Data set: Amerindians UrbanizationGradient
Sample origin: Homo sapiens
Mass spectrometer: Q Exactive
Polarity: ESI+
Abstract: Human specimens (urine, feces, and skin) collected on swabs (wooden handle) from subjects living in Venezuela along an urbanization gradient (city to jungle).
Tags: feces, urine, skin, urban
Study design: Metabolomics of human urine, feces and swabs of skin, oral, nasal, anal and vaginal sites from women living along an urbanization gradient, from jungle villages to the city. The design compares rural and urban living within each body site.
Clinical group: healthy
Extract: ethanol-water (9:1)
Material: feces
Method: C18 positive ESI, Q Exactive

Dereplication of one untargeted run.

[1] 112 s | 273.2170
(58.0657, 12)[C3H8N+] (70.0654, 3)[C4H8N+] (71.0859, 5)[C5H11+] (84.0809, 34)[C5H10N+] (86.0966, 9)[C5H12N+] (99.0804, 3)[C6H11O+] (114.1278, 7)[C7H16N+] (123.1169, 4)[C9H15+] (130.0863, 22)[C6H12NO2+] (130.1227, 8)[C7H16NO+] (158.0926, 4) (175.1442, 35)[C8H19N2O2+] (230.0559, 5) (273.2170, 100)[C14H29N2O3+ (precursor)]
Assignment: Ion C14H29N2O3+, likely [M+H]+ of C14H28N2O3; structure open. Class: Carboxylic acids and derivatives. (p = 0.90).
Possible structures for C14H28N2O3 [M+H]+ (probability): CCCCCC(=O)NC(CCCCN(C)C)C(=O)O (in silico) (0.16); Lys-C8:0, CCCCCCCC(=O)NC(CCCCN)C(=O)O (0.05); none of these (0.79)

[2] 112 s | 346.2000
(72.0811, 86)[C4H10N+] (84.0809, 9)[C5H10N+] (86.0966, 57)[C5H12N+] (123.0441, 13)[C7H7O2+] (127.0867, 12)[C6H11N2O+] (132.1020, 14)[C6H14NO2+] (142.0865, 12)[C7H12NO2+] (169.0973, 14)[C8H13N2O2+] (186.1242, 9)[C8H16N3O2+] (187.1078, 100)[C8H15N2O3+] (201.1234, 47)[C9H17N2O3+] (215.1031, 20)[C9H15N2O4+] (229.1185, 10)[C10H17N2O4+] (247.1287, 8)[C10H19N2O5+]
Assignment: Ion C15H28N3O6+, likely [M+H]+ of C15H27N3O6; structure open. (p = 0.97).
Possible structures for C15H27N3O6 [M+H]+ (probability): Val-Asp-Ile, CCC(C)C(NC(=O)C(CC(=O)O)NC(=O)C(N)C(C)C)C(=O)O (0.09); Val-Asp-Leu, CC(C)CC(NC(=O)C(CC(=O)O)NC(=O)C(N)C(C)C)C(=O)O (0.07); none of these (0.84)

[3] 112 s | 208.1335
(84.9598, 21) (92.0495, 6)[C6H6N+] (102.9703, 5) (105.0699, 3) (125.9862, 3) (143.9969, 10) (147.0806, 3) (149.0599, 5)[C9H9O2+] (149.0963, 5)[C10H13O+] (161.0597, 4) (162.0550, 45) (162.1277, 5)[C11H16N+] (190.1227, 93)[C12H16NO+] (208.1333, 100)[C12H18NO2+ (precursor)]
Assignment: The ion is C12H18NO2+. (p = 0.99)

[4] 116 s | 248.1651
(55.0548, 5)[C4H7+] (70.0655, 2)[C4H8N+] (83.0493, 3)[C5H7O+] (84.0810, 2)[C5H10N+] (86.0966, 7)[C5H12N+] (87.0999, 3) (101.0598, 9)[C5H9O2+] (106.0863, 13)[C4H12NO2+] (147.0917, 1) (148.1121, 32)[C10H14N+] (201.0909, 1) (229.0793, 3) (230.0820, 1) (248.1645, 100)[C15H22NO2+ (precursor)]
Assignment: The ion is C15H22NO2+. (p = 0.98)

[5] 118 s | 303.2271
(71.0859, 6)[C5H11+] (72.0811, 8)[C4H10N+] (84.0810, 33)[C5H10N+] (86.0966, 7)[C5H12N+] (124.1122, 12)[C8H14N+] (130.0863, 34)[C6H12NO2+] (137.0598, 21)[C8H9O2+] (142.1228, 14)[C8H16NO+] (159.0918, 9)[C10H11N2+] (169.1337, 7)[C9H17N2O+] (187.1442, 20)[C9H19N2O2+] (205.1549, 23)[C9H21N2O3+] (285.2169, 15)[C15H29N2O3+] (303.2272, 100)[C15H31N2O4+ (precursor)]
Assignment: Ion C15H31N2O4+, likely [M+H]+ of C15H30N2O4; structure open. (p = 0.95).
Possible structures for C15H30N2O4 [M+H]+ (probability): CCCCCC(=O)NC(CCCCNCC(C)O)C(=O)O (in silico) (0.20); none of these (0.80)
